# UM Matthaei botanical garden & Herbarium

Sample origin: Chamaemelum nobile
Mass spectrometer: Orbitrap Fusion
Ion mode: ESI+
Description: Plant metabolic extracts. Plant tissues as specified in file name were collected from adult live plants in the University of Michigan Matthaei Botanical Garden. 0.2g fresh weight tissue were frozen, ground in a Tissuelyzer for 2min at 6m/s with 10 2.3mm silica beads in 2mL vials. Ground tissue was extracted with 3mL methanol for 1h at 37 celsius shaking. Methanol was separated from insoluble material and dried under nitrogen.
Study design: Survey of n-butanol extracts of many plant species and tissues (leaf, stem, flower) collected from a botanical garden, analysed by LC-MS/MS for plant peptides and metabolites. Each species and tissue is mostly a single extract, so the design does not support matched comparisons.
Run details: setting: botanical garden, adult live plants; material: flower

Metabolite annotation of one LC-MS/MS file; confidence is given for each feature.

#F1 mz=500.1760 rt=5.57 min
{85.029 72 <C4H5O2+>, 97.029 38 <C5H5O2+>, 101.060 88 <C5H9O2+>, 105.018 60 <C3H5O4+>, 109.029 28 <C6H5O2+>, 127.039 93 <C6H7O3+>, 137.059 24 <C8H9O2+>, 145.049 53 <C6H9O4+>, 159.029 27 <C6H7O5+>, 189.091 26 <C12H13O2+>, 209.080 21 <C11H13O4+>, 217.085 100 <C13H13O3+>, 231.049 34 <C9H11O7+>, 235.096 19 <C13H15O4+>}
Call: Likely formula C22H26O12 ([M+NH4]+, ion C22H30NO12+).

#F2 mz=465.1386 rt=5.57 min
{85.029 10 <C4H5O2+>, 109.029 11 <C6H5O2+>, 127.039 18 <C6H7O3+>, 161.060 8 <C10H9O2+>, 175.039 8 <C10H7O3+>, 175.075 9 <C11H11O2+>, 189.054 36 <C11H9O3+>, 189.091 19 <C12H13O2+>, 199.075 11 <C13H11O2+>, 201.091 8 <C13H13O2+>, 217.086 100 <C13H13O3+>, 235.096 11 <C13H15O4+>, 259.096 10 <C15H15O4+>, 465.138 15 <precursor>}
Call: Ion formula C22H25O11+; adduct and structure open.

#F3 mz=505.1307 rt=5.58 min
{227.052 4 <C8H12NaO6+>, 239.068 12 <C13H12NaO3+>, 257.078 9 <C13H14NaO4+>, 285.095 5 <C11H18NaO7+>, 327.104 41 <C13H20NaO8+>, 371.094 34 <C14H20NaO10+>, 419.130 22 <C19H24NaO9+ loss of C3H2O3>, 461.141 89 <C21H26NaO10+ loss of CO2>, 505.131 100 <precursor>}
Call: Likely formula C22H26O12 ([M+Na]+, ion C22H26NaO12+).

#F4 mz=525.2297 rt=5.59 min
{245.063 2 <C8H14NaO7+>, 259.166 10 <C15H24NaO2+>, 261.182 2 <C15H26NaO2+>, 287.037 2 <C9H12NaO9+>, 289.052 25 <C9H14NaO9+>, 439.230 3 <C21H36NaO8+ loss of C3H2O3>, 481.240 29 <C23H38NaO9+ loss of CO2>, 525.230 100 <precursor>}
Call: Likely formula C24H38O11 ([M+Na]+, ion C24H38NaO11+).

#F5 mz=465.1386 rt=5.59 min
{69.034 8 <C4H5O+>, 85.029 12 <C4H5O2+>, 109.028 10 <C6H5O2+>, 127.039 19 <C6H7O3+>, 147.044 7 <C9H7O2+>, 161.060 8 <C10H9O2+>, 175.075 9 <C11H11O2+>, 189.054 32 <C11H9O3+>, 189.091 18 <C12H13O2+>, 199.075 11 <C13H11O2+>, 217.086 100 <C13H13O3+>, 235.096 11 <C13H15O4+>, 259.096 14 <C15H15O4+>, 465.139 18 <precursor>}
Call: Ion formula C22H25O11+; adduct and structure open.

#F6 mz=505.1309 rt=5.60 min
{181.049 4 <C9H9O4+>, 239.068 9 <C13H12NaO3+>, 257.078 5 <C13H14NaO4+>, 279.086 11 <C14H15O6+>, 327.105 37 <C13H20NaO8+>, 371.094 32 <C14H20NaO10+>, 419.130 18 <C19H24NaO9+ loss of C3H2O3>, 461.141 86 <C21H26NaO10+ loss of CO2>, 505.131 100 <precursor>}
Call: Likely formula C22H26O12 ([M+Na]+, ion C22H26NaO12+).

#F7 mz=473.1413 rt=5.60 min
{243.047 8 <C8H12NaO7+>, 245.063 11 <C8H14NaO7+>, 287.037 48 <C9H12NaO9+>, 289.052 100 <C9H14NaO9+>, 429.152 12 <C21H26NaO8+ loss of CO2>, 473.141 36 <precursor>}
Call: Likely formula C22H26O10 ([M+Na]+, ion C22H26NaO10+). Class: Fatty Acyls.

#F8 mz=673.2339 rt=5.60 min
{97.065 11 <C6H9O+>, 127.039 8 <C6H7O3+>, 137.046 100, 217.086 10, 421.134 15, 439.145 11, 457.155 4}
Call: Formula C24H41N4O16P ([M+H]+), rings plus double bonds: 7. No structure assigned.

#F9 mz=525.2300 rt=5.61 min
{245.063 2 <C8H14NaO7+>, 259.167 8 <C15H24NaO2+>, 261.182 2 <C15H26NaO2+>, 277.177 2 <C15H26NaO3+>, 287.037 2 <C9H12NaO9+>, 289.052 24 <C9H14NaO9+>, 317.029 4, 363.033 2, 365.702 1, 439.229 4 <C21H36NaO8+ loss of C3H2O3>, 481.240 33 <C23H38NaO9+ loss of CO2>, 507.220 3 <C24H36NaO10+ loss of H2O>, 525.230 100 <precursor>}
Call: Likely formula C24H38O11 ([M+Na]+, ion C24H38NaO11+).

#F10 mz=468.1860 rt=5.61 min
{67.018 100 <C4H3O+>, 85.029 48 <C4H5O2+>, 105.018 82 <C3H5O4+>, 127.039 63 <C6H7O3+>, 128.062 43 <C10H8+•>, 129.070 45 <C10H9+>, 141.070 100 <C11H9+>, 142.078 42 <C11H10+•>, 145.049 45 <C6H9O4+>, 152.062 46 <C12H8+•>, 157.065 51 <C11H9O+>, 165.070 34 <C13H9+>, 167.085 40 <C13H11+>, 185.096 39 <C13H13O+>}
Call: Likely formula C22H26O10 ([M+NH4]+, ion C22H30NO10+). Class: Fatty Acyls.

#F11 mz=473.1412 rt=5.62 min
{243.047 8 <C8H12NaO7+>, 245.063 11 <C8H14NaO7+>, 287.037 49 <C9H12NaO9+>, 289.052 100 <C9H14NaO9+>, 429.151 10 <C21H26NaO8+ loss of CO2>, 473.141 40 <precursor>}
Call: Likely formula C22H26O10 ([M+Na]+, ion C22H26NaO10+). Class: Fatty Acyls.

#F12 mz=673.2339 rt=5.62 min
{97.065 14 <C6H9O+>, 127.039 11 <C6H7O3+>, 137.046 100 <C5H5N4O+>, 217.085 8, 241.106 6, 421.134 21, 439.145 11}
Call: Level 4: C24H41N4O16P | [M+H]+.

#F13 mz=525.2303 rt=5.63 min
{186.778 2, 243.048 3 <C8H12NaO7+>, 245.063 3 <C8H14NaO7+>, 259.165 4, 261.181 3, 277.177 4 <C15H26NaO3+>, 287.037 31 <C9H12NaO9+>, 289.052 32 <C9H14NaO9+>, 439.230 7 <C21H36NaO8+ loss of C3H2O3>, 440.278 2, 463.231 5 <C23H36NaO8+ loss of CH2O3>, 481.240 29 <C23H38NaO9+ loss of CO2>, 507.220 10 <C24H36NaO10+ loss of H2O>, 525.230 100 <precursor>}
Call: Likely formula C24H38O11 ([M+Na]+, ion C24H38NaO11+).

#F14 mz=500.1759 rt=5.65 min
{97.029 4 <C5H5O2+>, 101.060 100 <C5H9O2+>, 105.018 5 <C3H5O4+>, 127.039 17 <C6H7O3+>, 135.044 7 <C8H7O2+>, 145.049 9 <C6H9O4+>, 189.091 11 <C12H13O2+>, 217.086 17 <C13H13O3+>, 231.050 8 <C9H11O7+>, 249.060 4 <C9H13O8+>}
Call: Likely formula C22H26O12 ([M+NH4]+, ion C22H30NO12+).

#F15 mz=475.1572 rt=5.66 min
{137.045 20 <C4H9O5+>, 179.032 2 <C7H8NaO4+>, 227.052 7 <C8H12NaO6+>, 227.104 8 <C13H16NaO2+>, 335.149 4 <C18H23O6+>, 389.155 12, 413.157 3 <C21H26NaO7+ loss of CH2O3>, 431.167 48 <C21H28NaO8+ loss of CO2>, 475.156 100 <precursor>}
Call: Likely formula C22H28O10 ([M+Na]+, ion C22H28NaO10+).

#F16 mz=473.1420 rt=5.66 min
{86.097 5, 97.065 6 <C6H9O+>, 109.028 5 <C6H5O2+>, 127.039 10 <C6H7O3+>, 153.040 36 <C4H9O6+>, 201.036 10 <C6H10NaO6+>, 203.052 100 <C6H12NaO6+>, 249.090 8 <C15H14NaO2+>, 287.037 16 <C9H12NaO9+>, 289.053 28 <C9H14NaO9+>, 293.078 13 <C16H14NaO4+>, 387.141 17 <C19H24NaO7+ loss of C3H2O3>, 429.151 64 <C21H26NaO8+ loss of CO2>, 473.140 98 <precursor>}
Call: Likely formula C22H26O10 ([M+Na]+, ion C22H26NaO10+).
Possible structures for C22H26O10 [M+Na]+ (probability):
- 0.17 CC#CC#CC#CC=CCCC(COC(=O)CC(=O)O)OC1OC(CO)C(O)C(O)C1O
- 0.83 other

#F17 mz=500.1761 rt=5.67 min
{85.029 5 <C4H5O2+>, 97.029 7 <C5H5O2+>, 101.060 100 <C5H9O2+>, 127.039 14 <C6H7O3+>, 135.044 6 <C8H7O2+>, 145.049 7 <C6H9O4+>, 147.080 4 <C10H11O+>, 189.091 10 <C12H13O2+>, 217.086 22 <C13H13O3+>, 231.049 10 <C9H11O7+>}
Call: Likely formula C22H26O12 ([M+NH4]+, ion C22H30NO12+).

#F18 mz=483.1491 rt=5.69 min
{71.050 16 <C4H7O+>, 81.034 14 <C5H5O+>, 85.029 21 <C4H5O2+>, 97.029 30 <C5H5O2+>, 123.044 43 <C7H7O2+>, 127.039 37 <C6H7O3+>, 137.060 36 <C8H9O2+>, 139.039 32 <C7H7O3+>, 147.080 14 <C10H11O+>, 165.091 24 <C10H13O2+>, 189.091 59 <C12H13O2+>, 207.102 19 <C12H15O3+>, 217.085 88 <C13H13O3+>, 235.096 100 <C13H15O4+>}
Call: Likely formula C22H26O12 ([M+H]+, ion C22H27O12+).

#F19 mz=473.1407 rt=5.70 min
{201.037 10 <C6H10NaO6+>, 203.052 100 <C6H12NaO6+>, 249.088 7 <C15H14NaO2+>, 293.078 18 <C16H14NaO4+>, 387.140 5 <C19H24NaO7+ loss of C3H2O3>, 429.151 37 <C21H26NaO8+ loss of CO2>, 473.141 35 <precursor>}
Call: Likely formula C22H26O10 ([M+Na]+, ion C22H26NaO10+).
Possible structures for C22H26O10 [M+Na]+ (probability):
- 0.18 CC#CC#CC#CC=CCCC(COC(=O)CC(=O)O)OC1OC(CO)C(O)C(O)C1O
- 0.82 other

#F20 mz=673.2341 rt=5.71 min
{97.029 4 <C5H5O2+>, 97.065 13 <C6H9O+>, 127.039 12 <C6H7O3+>, 137.046 100 <C5H5N4O+>, 217.086 5, 241.107 6, 421.135 24, 439.146 10}
Call: Best formula C24H41N4O16P as [M+H]+; not identified further.
